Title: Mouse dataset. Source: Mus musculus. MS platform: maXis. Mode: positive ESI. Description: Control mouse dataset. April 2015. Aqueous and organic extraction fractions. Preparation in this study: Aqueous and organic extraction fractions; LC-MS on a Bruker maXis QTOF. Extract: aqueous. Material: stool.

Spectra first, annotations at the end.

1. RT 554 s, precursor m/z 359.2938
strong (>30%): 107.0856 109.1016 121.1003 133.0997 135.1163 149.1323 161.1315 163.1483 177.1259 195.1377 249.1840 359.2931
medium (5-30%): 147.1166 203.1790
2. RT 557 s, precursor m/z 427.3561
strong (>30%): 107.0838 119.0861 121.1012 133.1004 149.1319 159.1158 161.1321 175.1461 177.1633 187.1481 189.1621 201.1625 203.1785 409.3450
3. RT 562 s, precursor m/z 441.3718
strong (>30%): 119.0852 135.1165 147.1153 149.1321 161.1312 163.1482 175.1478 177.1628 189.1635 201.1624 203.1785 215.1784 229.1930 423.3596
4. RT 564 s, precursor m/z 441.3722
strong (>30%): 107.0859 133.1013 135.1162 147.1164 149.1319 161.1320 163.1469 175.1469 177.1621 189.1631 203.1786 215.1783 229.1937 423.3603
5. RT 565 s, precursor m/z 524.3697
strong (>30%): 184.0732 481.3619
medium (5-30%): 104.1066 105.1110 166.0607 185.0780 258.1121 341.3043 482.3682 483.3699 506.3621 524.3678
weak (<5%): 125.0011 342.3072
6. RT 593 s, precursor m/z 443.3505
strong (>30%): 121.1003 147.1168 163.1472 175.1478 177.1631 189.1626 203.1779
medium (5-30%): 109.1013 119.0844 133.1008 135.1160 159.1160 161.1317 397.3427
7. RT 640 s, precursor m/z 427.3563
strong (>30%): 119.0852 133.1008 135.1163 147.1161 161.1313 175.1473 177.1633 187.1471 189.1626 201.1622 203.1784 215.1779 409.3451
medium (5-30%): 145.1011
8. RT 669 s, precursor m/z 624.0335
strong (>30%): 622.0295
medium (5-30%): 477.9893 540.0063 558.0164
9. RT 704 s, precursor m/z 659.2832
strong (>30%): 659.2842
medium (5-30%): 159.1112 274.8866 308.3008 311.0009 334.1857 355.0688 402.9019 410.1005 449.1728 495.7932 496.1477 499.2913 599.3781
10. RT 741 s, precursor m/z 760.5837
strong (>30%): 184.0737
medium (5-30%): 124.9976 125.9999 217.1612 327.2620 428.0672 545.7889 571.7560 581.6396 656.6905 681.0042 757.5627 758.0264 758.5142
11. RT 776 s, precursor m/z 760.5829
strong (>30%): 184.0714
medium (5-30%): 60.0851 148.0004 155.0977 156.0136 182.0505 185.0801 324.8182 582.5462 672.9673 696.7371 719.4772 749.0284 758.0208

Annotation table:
1 (359.2938): Composition C24H39O2+; not identified further. Likely class: Steroids and steroid derivatives.
Peaks: 107.0856 C8H11+ | 109.1016 C8H13+ | 121.1003 C9H13+ | 133.0997 C10H13+ | 135.1163 C10H15+ | 147.1166 C11H15+ | 149.1323 C11H17+ | 161.1315 C12H17+ loss of C12H22O2 | 163.1483 C12H19+ loss of C12H20O2 | 177.1259 C12H17O+ loss of C12H22O | 195.1377 C12H19O2+ loss of C12H20 | 203.1790 C15H23+ loss of C9H16O2 | 249.1840 C16H25O2+ loss of C8H14 | 359.2931 precursor
2 (427.3561): Likely formula C29H46O2 ([M+H]+, ion C29H47O2+).
Peaks: 121.1012 C9H13+ | 133.1004 C10H13+ | 149.1319 C11H17+ | 159.1158 C12H15+ | 161.1321 C12H17+ | 177.1633 C13H21+ | 187.1481 C14H19+ | 189.1621 C14H21+ | 201.1625 C15H21+ | 203.1785 C15H23+ | 409.3450 C29H45O+ loss of H2O
3 (441.3718): Neutral formula C30H48O2 ([M+H]+); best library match Soyaspongenol C, SMILES CC1(C)C=CC2(C)CCC3(C)C(=CCC4C5(C)CCC(O)C(C)(CO)C5CCC43C)C2C1. Class: Lipids and lipid-like molecules / Prenol lipids.
Peaks: 119.0852 C9H11+ | 135.1165 C10H15+ | 147.1153 C11H15+ | 149.1321 C11H17+ | 161.1312 C12H17+ | 163.1482 C12H19+ | 175.1478 C13H19+ | 177.1628 C13H21+ | 189.1635 C14H21+ | 201.1624 C15H21+ | 203.1785 C15H23+ | 215.1784 C16H23+ | 229.1930 C17H25+ | 423.3596 C30H47O+ loss of H2O
4 (441.3722): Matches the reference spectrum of Soyaspongenol C. Formula C30H48O2, ion [M+H]+, structure CC1(C)C=CC2(C)CCC3(C)C(=CCC4C5(C)CCC(O)C(C)(CO)C5CCC43C)C2C1. Belongs to Lipids and lipid-like molecules > Prenol lipids.
Peaks: 107.0859 C8H11+ | 133.1013 C10H13+ | 135.1162 C10H15+ | 147.1164 C11H15+ | 149.1319 C11H17+ | 161.1320 C12H17+ | 163.1469 C12H19+ | 175.1469 C13H19+ | 177.1621 C13H21+ | 189.1631 C14H21+ | 203.1786 C15H23+ | 215.1783 C16H23+ | 229.1937 C17H25+ | 423.3603 C30H47O+ loss of H2O
5 (524.3697): lysophosphatidylcholine; LPC 18:0; C26H54NO7P; [M+H]+.
Peaks: 104.1066 C5H14NO+ | 184.0732 C5H15NO4P+ | 341.3043 C21H41O3+ loss of C5H14NO4P | 481.3619 C25H54O6P+ loss of HNCO | 524.3678 precursor
6 (443.3505): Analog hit: Maslinic acid | CC1(C)CCC2(C(=O)O)CCC3(C)C(=CCC4C5(C)CC(O)C(O)C(C)(C)C5CCC43C)C2C1 | [M+H]+ | delta -30.0106 | -CH2O. So [M+H]+ of C29H46O3. The formula is firmer than the structure.
Peaks: 109.1013 C8H13+ | 119.0844 C9H11+ | 121.1003 C9H13+ | 133.1008 C10H13+ | 135.1160 C10H15+ | 147.1168 C11H15+ | 159.1160 C12H15+ | 161.1317 C12H17+ | 163.1472 C12H19+ | 175.1478 C13H19+ | 177.1631 C13H21+ | 189.1626 C14H21+ | 203.1779 C15H23+ | 397.3427 C28H45O+ loss of CH2O2
7 (427.3563): Composition C29H47O2+; not identified further.
Peaks: 119.0852 C9H11+ | 133.1008 C10H13+ | 135.1163 C10H15+ | 145.1011 C11H13+ | 147.1161 C11H15+ | 161.1313 C12H17+ | 175.1473 C13H19+ | 177.1633 C13H21+ | 187.1471 C14H19+ | 189.1626 C14H21+ | 201.1622 C15H21+ | 203.1784 C15H23+ | 215.1779 C16H23+ | 409.3451 C29H45O+ loss of H2O
8 (624.0335): No annotation.
9 (659.2832): No confident match or formula.
10 (760.5837): Level 3: PC 34:1 | C42H82NO8P | [M+H]+.
11 (760.5829): Fragments are those of a phosphatidylcholine. Mass fits PC 34:1, C42H82NO8P, as [M+H]+.
Peaks: 184.0714 C9H12O4+• | 185.0801 C9H13O4+
